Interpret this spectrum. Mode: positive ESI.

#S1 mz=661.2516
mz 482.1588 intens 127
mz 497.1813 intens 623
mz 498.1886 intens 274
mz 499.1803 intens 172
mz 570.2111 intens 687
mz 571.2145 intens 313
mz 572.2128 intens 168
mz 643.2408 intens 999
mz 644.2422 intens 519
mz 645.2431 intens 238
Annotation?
Best formula C32H38F2N4O7S as [M+H]+; not identified further. It comes off at 296 s.
Peak formulas, by exact mass: 643.2408 C32H37F2N4O6S+

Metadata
Species: Citrus sinensis
Instrument: maXis 4G
Preparation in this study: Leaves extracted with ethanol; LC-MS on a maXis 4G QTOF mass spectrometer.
Sample: extract: ethanol; method: maXis 4G LC-MS; material: leaf
Project: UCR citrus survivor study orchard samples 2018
